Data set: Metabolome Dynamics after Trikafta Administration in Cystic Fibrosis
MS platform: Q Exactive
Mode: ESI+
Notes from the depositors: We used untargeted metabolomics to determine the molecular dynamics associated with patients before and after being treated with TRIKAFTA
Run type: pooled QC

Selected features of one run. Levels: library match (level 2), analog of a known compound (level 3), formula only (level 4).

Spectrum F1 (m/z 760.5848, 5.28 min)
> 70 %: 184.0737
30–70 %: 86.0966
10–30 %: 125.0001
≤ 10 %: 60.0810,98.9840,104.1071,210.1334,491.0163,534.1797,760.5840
Fragments are those of a phosphatidylcholine. Mass fits PC 34:1, C42H82NO8P, as [M+H]+.
Peak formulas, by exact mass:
  60.0810 = C3H10N+
  86.0966 = C5H12N+
  125.0001 = C2H6O4P+
  184.0737 = C5H15NO4P+
  760.5840 = C42H83NO8P+ precursor

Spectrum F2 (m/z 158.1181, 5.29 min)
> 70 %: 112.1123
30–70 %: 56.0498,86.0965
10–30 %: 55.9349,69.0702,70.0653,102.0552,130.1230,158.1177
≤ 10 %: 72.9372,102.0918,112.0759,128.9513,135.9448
Ion C8H16NO2+, likely [M+H]+ of C8H15NO2; structure open. Confidence 0.86.
Possible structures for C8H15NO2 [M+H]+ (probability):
  2-(ethenylamino)-4-methylpentanoic acid, C=CNC(CC(C)C)C(=O)O: 0.13
  2-methyl-4-(2-methylpropyl)-1,3-oxazolidin-5-one, CC(C)CC1NC(C)OC1=O: 0.04
  none of these: 0.83
Peak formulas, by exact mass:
  56.0498 = C3H6N+
  69.0702 = C5H9+ loss of C3H7NO2
  70.0653 = C4H8N+ loss of C4H8O2
  86.0965 = C5H12N+ loss of C3H4O2
  102.0552 = C4H8NO2+ loss of C4H8
  102.0918 = C5H12NO+ loss of C3H4O
  112.0759 = C6H10NO+ loss of C2H6O
  112.1123 = C7H14N+ loss of CH2O2
  130.1230 = C7H16NO+ loss of CO
  158.1177 = C8H16NO2+ precursor

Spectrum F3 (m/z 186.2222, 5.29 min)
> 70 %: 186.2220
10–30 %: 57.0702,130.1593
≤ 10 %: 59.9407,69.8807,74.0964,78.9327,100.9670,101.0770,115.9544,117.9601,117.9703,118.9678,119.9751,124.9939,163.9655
The ion is C12H28N+. Confidence 1.00.
Peak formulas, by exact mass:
  57.0702 = C4H9+
  74.0964 = C4H12N+
  130.1593 = C8H20N+ loss of C4H8
  186.2220 = C12H28N+ precursor

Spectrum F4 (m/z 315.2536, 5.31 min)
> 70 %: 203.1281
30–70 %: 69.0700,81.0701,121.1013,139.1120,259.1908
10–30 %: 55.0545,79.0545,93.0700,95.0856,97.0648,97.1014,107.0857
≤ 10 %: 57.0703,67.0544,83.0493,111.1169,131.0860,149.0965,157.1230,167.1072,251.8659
[M+H]+ of Dibutyl sebacate (C18H34O4); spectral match. CCCCOC(=O)CCCCCCCCC(=O)OCCCC Isomers are not excluded.
Peak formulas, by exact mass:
  55.0545 = C4H7+
  57.0703 = C4H9+
  67.0544 = C5H7+
  69.0700 = C5H9+
  79.0545 = C6H7+
  81.0701 = C6H9+
  83.0493 = C5H7O+
  93.0700 = C7H9+
  95.0856 = C7H11+
  97.0648 = C6H9O+
  97.1014 = C7H13+
  107.0857 = C8H11+
  111.1169 = C8H15+
  121.1013 = C9H13+
  131.0860 = C10H11+
  139.1120 = C9H15O+
  149.0965 = C10H13O+
  157.1230 = C9H17O2+
  167.1072 = C10H15O2+
  203.1281 = C10H19O4+
  259.1908 = C14H27O4+ loss of C4H8

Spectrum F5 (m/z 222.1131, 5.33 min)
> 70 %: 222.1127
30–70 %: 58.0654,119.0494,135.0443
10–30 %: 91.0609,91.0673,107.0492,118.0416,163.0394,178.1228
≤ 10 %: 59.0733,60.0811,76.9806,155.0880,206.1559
The ion is C12H16NO3+. Confidence 1.00.
Peak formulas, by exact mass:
  58.0654 = C3H8N+
  60.0811 = C3H10N+
  107.0492 = C7H7O+
  118.0416 = C8H6O+•
  119.0494 = C8H7O+
  135.0443 = C8H7O2+ loss of C4H9NO
  163.0394 = C9H7O3+ loss of C3H9N
  178.1228 = C11H16NO+ loss of CO2
  222.1127 = C12H16NO3+ precursor

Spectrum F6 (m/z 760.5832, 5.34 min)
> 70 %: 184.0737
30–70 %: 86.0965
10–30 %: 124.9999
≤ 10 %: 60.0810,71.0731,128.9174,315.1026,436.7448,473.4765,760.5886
Fragments are those of a phosphatidylcholine. Mass fits PC 34:1, C42H82NO8P, as [M+H]+. Sum composition; the individual chains are not resolved.
Peak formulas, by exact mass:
  60.0810 = C3H10N+
  86.0965 = C5H12N+
  124.9999 = C2H6O4P+
  184.0737 = C5H15NO4P+
  760.5886 = C42H83NO8P+ precursor

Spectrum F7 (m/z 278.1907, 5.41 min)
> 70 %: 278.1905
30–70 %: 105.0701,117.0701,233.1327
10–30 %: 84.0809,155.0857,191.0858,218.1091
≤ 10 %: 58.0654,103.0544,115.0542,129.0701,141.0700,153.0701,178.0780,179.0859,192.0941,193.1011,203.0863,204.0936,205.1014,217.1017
Neutral formula C20H23N ([M+H]+); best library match Amitriptyline, SMILES CN(C)CCC=C1c2ccccc2CCc2ccccc21.
Peak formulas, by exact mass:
  58.0654 = C3H8N+ dimethyliminium
  84.0809 = C5H10N+
  103.0544 = C8H7+
  105.0701 = C8H9+
  115.0542 = C9H7+
  117.0701 = C9H9+
  129.0701 = C10H9+
  141.0700 = C11H9+
  155.0857 = C12H11+
  178.0780 = C14H10+•
  179.0859 = C14H11+ loss of C6H13N
  191.0858 = C15H11+ loss of C5H13N
  193.1011 = C15H13+ loss of C5H11N
  204.0936 = C16H12+•
  205.1014 = C16H13+ loss of C4H11N
  218.1091 = C17H14+•
  233.1327 = C18H17+ loss of C2H7N
  278.1905 = C20H24N+ precursor

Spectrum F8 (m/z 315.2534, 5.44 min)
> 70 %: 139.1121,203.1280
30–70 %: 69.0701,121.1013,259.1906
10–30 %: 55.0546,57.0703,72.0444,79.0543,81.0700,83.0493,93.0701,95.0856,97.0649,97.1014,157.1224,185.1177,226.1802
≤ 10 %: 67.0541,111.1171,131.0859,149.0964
[M+H]+ of Dibutyl sebacate (C18H34O4); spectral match. O(CCCC)C(=O)CCCCCCCCC(=O)OCCCC.
Peak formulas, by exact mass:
  55.0546 = C4H7+
  57.0703 = C4H9+
  67.0541 = C5H7+
  69.0701 = C5H9+
  79.0543 = C6H7+
  81.0700 = C6H9+
  83.0493 = C5H7O+
  93.0701 = C7H9+
  95.0856 = C7H11+
  97.0649 = C6H9O+
  97.1014 = C7H13+
  111.1171 = C8H15+
  121.1013 = C9H13+
  131.0859 = C10H11+
  139.1121 = C9H15O+
  149.0964 = C10H13O+
  157.1224 = C9H17O2+
  185.1177 = C10H17O3+
  203.1280 = C10H19O4+
  259.1906 = C14H27O4+ loss of C4H8

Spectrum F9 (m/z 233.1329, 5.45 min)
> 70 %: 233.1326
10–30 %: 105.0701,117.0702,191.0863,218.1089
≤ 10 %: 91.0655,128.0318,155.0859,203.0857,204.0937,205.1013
The ion is C18H17+. Possibly formed in the source. Confidence 1.00.
Peak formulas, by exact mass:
  105.0701 = C8H9+
  117.0702 = C9H9+
  155.0859 = C12H11+ loss of C6H6
  191.0863 = C15H11+ loss of C3H6
  203.0857 = C16H11+ loss of C2H6
  204.0937 = C16H12+•
  205.1013 = C16H13+ loss of C2H4
  218.1089 = C17H14+•
  233.1326 = C18H17+ precursor

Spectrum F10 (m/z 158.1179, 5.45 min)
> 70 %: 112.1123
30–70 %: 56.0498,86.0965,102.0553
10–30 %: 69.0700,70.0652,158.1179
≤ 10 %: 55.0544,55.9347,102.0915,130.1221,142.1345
Ion C8H16NO2+, likely [M+H]+ of C8H15NO2; structure open. Confidence 0.86.
Possible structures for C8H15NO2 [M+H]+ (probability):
  2-(ethenylamino)-4-methylpentanoic acid, C=CNC(CC(C)C)C(=O)O: 0.13
  2-methyl-4-(2-methylpropyl)-1,3-oxazolidin-5-one, CC(C)CC1NC(C)OC1=O: 0.04
  none of these: 0.83
Peak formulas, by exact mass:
  55.0544 = C4H7+
  56.0498 = C3H6N+
  69.0700 = C5H9+ loss of C3H7NO2
  70.0652 = C4H8N+ loss of C4H8O2
  86.0965 = C5H12N+ loss of C3H4O2
  102.0553 = C4H8NO2+ loss of C4H8
  102.0915 = C5H12NO+ loss of C3H4O
  112.1123 = C7H14N+ loss of CH2O2
  130.1221 = C7H16NO+ loss of CO
  158.1179 = C8H16NO2+ precursor

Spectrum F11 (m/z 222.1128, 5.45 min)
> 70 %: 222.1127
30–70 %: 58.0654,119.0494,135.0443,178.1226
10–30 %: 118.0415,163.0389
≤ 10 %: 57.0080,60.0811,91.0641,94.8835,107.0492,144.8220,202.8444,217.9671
The ion is C12H16NO3+. Confidence 1.00.
Peak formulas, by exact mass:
  58.0654 = C3H8N+
  60.0811 = C3H10N+
  107.0492 = C7H7O+
  118.0415 = C8H6O+•
  119.0494 = C8H7O+
  135.0443 = C8H7O2+ loss of C4H9NO
  163.0389 = C9H7O3+ loss of C3H9N
  178.1226 = C11H16NO+ loss of CO2
  222.1127 = C12H16NO3+ precursor

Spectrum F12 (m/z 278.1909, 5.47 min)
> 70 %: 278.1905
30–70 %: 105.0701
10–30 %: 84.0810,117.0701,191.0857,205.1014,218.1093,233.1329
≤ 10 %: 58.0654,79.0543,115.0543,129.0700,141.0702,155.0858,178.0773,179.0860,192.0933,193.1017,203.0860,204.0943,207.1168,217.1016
Amitriptyline, C20H23N, [M+H]+, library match (level 2). SMILES CN(C)CCC=C1c2ccccc2CCc2ccccc21.
Peak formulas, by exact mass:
  58.0654 = C3H8N+ dimethyliminium
  84.0810 = C5H10N+
  105.0701 = C8H9+
  115.0543 = C9H7+
  117.0701 = C9H9+
  129.0700 = C10H9+
  141.0702 = C11H9+
  155.0858 = C12H11+
  178.0773 = C14H10+•
  179.0860 = C14H11+ loss of C6H13N
  191.0857 = C15H11+ loss of C5H13N
  193.1017 = C15H13+ loss of C5H11N
  204.0943 = C16H12+•
  205.1014 = C16H13+ loss of C4H11N
  207.1168 = C16H15+ loss of C4H9N
  218.1093 = C17H14+•
  233.1329 = C18H17+ loss of C2H7N
  278.1905 = C20H24N+ precursor

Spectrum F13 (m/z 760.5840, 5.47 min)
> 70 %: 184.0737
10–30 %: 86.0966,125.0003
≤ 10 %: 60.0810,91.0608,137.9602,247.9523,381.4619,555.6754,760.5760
[M+H]+ of PC 34:1, C42H82NO8P (rule-based lipid annotation).
Peak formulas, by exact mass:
  60.0810 = C3H10N+
  86.0966 = C5H12N+
  125.0003 = C2H6O4P+
  184.0737 = C5H15NO4P+

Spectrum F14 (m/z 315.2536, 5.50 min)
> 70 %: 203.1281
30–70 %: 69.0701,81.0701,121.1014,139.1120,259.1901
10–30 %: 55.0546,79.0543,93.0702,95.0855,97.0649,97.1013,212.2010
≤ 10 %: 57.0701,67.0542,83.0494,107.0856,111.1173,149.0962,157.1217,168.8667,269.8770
[M+H]+, C18H34O4, CCCCOC(=O)CCCCCCCCC(=O)OCCCC, Dibutyl sebacate [level 2] No standard was run, so an isomer is possible.
Peak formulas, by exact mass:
  55.0546 = C4H7+
  57.0701 = C4H9+
  67.0542 = C5H7+
  69.0701 = C5H9+
  79.0543 = C6H7+
  81.0701 = C6H9+
  83.0494 = C5H7O+
  93.0702 = C7H9+
  95.0855 = C7H11+
  97.0649 = C6H9O+
  97.1013 = C7H13+
  107.0856 = C8H11+
  111.1173 = C8H15+
  121.1014 = C9H13+
  139.1120 = C9H15O+
  149.0962 = C10H13O+
  157.1217 = C9H17O2+
  203.1281 = C10H19O4+
  259.1901 = C14H27O4+ loss of C4H8

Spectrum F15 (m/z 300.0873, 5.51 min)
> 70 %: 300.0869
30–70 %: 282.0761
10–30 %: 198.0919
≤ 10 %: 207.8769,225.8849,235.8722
Tentative composition C16H14NO5+. Confidence 0.84.
Peak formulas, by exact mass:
  198.0919 = C13H12NO+
  282.0761 = C16H12NO4+ loss of H2O
  300.0869 = C16H14NO5+ precursor

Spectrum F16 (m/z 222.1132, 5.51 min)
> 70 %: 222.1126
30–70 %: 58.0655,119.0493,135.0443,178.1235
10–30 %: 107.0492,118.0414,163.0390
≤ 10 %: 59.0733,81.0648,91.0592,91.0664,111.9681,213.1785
The ion is C12H16NO3+. Confidence 1.00.
Peak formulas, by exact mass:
  58.0655 = C3H8N+
  107.0492 = C7H7O+
  118.0414 = C8H6O+•
  119.0493 = C8H7O+
  135.0443 = C8H7O2+ loss of C4H9NO
  163.0390 = C9H7O3+ loss of C3H9N
  178.1235 = C11H16NO+ loss of CO2
  222.1126 = C12H16NO3+ precursor

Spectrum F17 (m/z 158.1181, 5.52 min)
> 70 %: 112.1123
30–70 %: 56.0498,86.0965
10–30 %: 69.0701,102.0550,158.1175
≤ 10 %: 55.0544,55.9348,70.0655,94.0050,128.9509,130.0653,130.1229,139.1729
Ion C8H16NO2+, likely [M+H]+ of C8H15NO2; structure open. Confidence 0.85.
Possible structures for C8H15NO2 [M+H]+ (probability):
  2-(ethenylamino)-4-methylpentanoic acid, C=CNC(CC(C)C)C(=O)O: 0.13
  2-methyl-4-(2-methylpropyl)-1,3-oxazolidin-5-one, CC(C)CC1NC(C)OC1=O: 0.04
  none of these: 0.83
Peak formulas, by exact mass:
  56.0498 = C3H6N+
  69.0701 = C5H9+ loss of C3H7NO2
  70.0655 = C4H8N+ loss of C4H8O2
  86.0965 = C5H12N+ loss of C3H4O2
  102.0550 = C4H8NO2+ loss of C4H8
  112.1123 = C7H14N+ loss of CH2O2
  130.1229 = C7H16NO+ loss of CO
  158.1175 = C8H16NO2+ precursor

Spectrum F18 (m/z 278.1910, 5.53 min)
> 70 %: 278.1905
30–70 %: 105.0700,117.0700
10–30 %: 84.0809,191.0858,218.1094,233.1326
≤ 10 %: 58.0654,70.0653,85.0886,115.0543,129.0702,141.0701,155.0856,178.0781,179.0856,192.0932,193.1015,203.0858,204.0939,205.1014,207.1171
Amitriptyline, C20H23N, [M+H]+, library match (level 2). SMILES CN(C)CCC=C1c2ccccc2CCc2ccccc21 Isomers are not excluded.
Peak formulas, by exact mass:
  58.0654 = C3H8N+ dimethyliminium
  84.0809 = C5H10N+
  105.0700 = C8H9+
  115.0543 = C9H7+
  117.0700 = C9H9+
  129.0702 = C10H9+
  141.0701 = C11H9+
  155.0856 = C12H11+
  178.0781 = C14H10+•
  179.0856 = C14H11+ loss of C6H13N
  191.0858 = C15H11+ loss of C5H13N
  193.1015 = C15H13+ loss of C5H11N
  204.0939 = C16H12+•
  205.1014 = C16H13+ loss of C4H11N
  207.1171 = C16H15+ loss of C4H9N
  218.1094 = C17H14+•
  233.1326 = C18H17+ loss of C2H7N
  278.1905 = C20H24N+ precursor

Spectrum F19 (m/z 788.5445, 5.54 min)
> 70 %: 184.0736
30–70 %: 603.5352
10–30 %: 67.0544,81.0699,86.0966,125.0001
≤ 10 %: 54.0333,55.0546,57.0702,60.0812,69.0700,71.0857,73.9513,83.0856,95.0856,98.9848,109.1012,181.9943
[M+H]+ of PS 36:2, C42H78NO10P (rule-based lipid annotation). Only the total of carbons and double bonds is known.
Peak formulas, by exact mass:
  55.0546 = C4H7+
  57.0702 = C4H9+
  67.0544 = C5H7+
  69.0700 = C5H9+
  71.0857 = C5H11+
  81.0699 = C6H9+
  95.0856 = C7H11+
  109.1012 = C8H13+
  603.5352 = C39H71O4+

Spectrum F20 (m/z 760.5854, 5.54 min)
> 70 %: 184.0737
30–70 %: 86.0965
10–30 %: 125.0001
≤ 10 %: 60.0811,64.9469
phosphatidylcholine; PC 34:1; C42H82NO8P; [M+H]+. Only the total of carbons and double bonds is known.
Peak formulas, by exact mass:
  60.0811 = C3H10N+
  86.0965 = C5H12N+
  125.0001 = C2H6O4P+
  184.0737 = C5H15NO4P+

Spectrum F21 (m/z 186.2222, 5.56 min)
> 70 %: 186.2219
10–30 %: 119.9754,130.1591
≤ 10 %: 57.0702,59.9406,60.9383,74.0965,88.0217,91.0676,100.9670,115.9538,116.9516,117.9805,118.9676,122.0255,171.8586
The ion is C12H28N+. Confidence 1.00.
Peak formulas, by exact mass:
  57.0702 = C4H9+
  74.0965 = C4H12N+
  130.1591 = C8H20N+ loss of C4H8
  186.2219 = C12H28N+ precursor

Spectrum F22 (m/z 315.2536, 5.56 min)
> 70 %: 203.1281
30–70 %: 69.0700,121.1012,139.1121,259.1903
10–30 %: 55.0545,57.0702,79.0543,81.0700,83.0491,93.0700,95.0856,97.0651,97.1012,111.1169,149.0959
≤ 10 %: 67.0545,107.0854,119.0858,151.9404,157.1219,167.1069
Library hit: Dibutyl sebacate; C18H34O4; [M+H]+; CCCCOC(=O)CCCCCCCCC(=O)OCCCC. No standard was run, so an isomer is possible.
Peak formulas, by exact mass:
  55.0545 = C4H7+
  57.0702 = C4H9+
  67.0545 = C5H7+
  69.0700 = C5H9+
  79.0543 = C6H7+
  81.0700 = C6H9+
  83.0491 = C5H7O+
  93.0700 = C7H9+
  95.0856 = C7H11+
  97.0651 = C6H9O+
  97.1012 = C7H13+
  107.0854 = C8H11+
  111.1169 = C8H15+
  119.0858 = C9H11+
  121.1012 = C9H13+
  139.1121 = C9H15O+
  149.0959 = C10H13O+
  157.1219 = C9H17O2+
  167.1069 = C10H15O2+
  203.1281 = C10H19O4+
  259.1903 = C14H27O4+ loss of C4H8

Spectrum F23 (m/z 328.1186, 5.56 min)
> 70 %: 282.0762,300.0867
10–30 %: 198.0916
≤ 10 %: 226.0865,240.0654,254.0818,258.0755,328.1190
The ion is C18H18NO5+. Confidence 0.99.
Peak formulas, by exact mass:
  198.0916 = C13H12NO+
  226.0865 = C14H12NO2+
  240.0654 = C14H10NO3+ loss of C4H8O2
  282.0762 = C16H12NO4+ loss of C2H6O
  300.0867 = C16H14NO5+ loss of C2H4
  328.1190 = C18H18NO5+ precursor

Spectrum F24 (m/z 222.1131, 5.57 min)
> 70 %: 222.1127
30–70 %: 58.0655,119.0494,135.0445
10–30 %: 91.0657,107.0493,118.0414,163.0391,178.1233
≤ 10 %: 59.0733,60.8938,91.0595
The ion is C12H16NO3+. Confidence 1.00.
Peak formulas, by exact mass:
  58.0655 = C3H8N+
  107.0493 = C7H7O+
  118.0414 = C8H6O+•
  119.0494 = C8H7O+
  135.0445 = C8H7O2+ loss of C4H9NO
  163.0391 = C9H7O3+ loss of C3H9N
  178.1233 = C11H16NO+ loss of CO2
  222.1127 = C12H16NO3+ precursor

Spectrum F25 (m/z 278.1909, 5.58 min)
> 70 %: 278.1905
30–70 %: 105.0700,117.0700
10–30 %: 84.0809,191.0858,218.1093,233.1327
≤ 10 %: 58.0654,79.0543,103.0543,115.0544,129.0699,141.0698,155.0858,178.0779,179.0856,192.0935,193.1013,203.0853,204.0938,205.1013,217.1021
C20H23N, seen as [M+H]+. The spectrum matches Amitriptyline, CN(C)CCC=C1c2ccccc2CCc2ccccc21 (MSI level 2).
Peak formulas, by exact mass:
  58.0654 = C3H8N+ dimethyliminium
  84.0809 = C5H10N+
  103.0543 = C8H7+
  105.0700 = C8H9+
  115.0544 = C9H7+
  117.0700 = C9H9+
  129.0699 = C10H9+
  141.0698 = C11H9+
  155.0858 = C12H11+
  178.0779 = C14H10+•
  179.0856 = C14H11+ loss of C6H13N
  191.0858 = C15H11+ loss of C5H13N
  193.1013 = C15H13+ loss of C5H11N
  204.0938 = C16H12+•
  205.1013 = C16H13+ loss of C4H11N
  218.1093 = C17H14+•
  233.1327 = C18H17+ loss of C2H7N
  278.1905 = C20H24N+ precursor
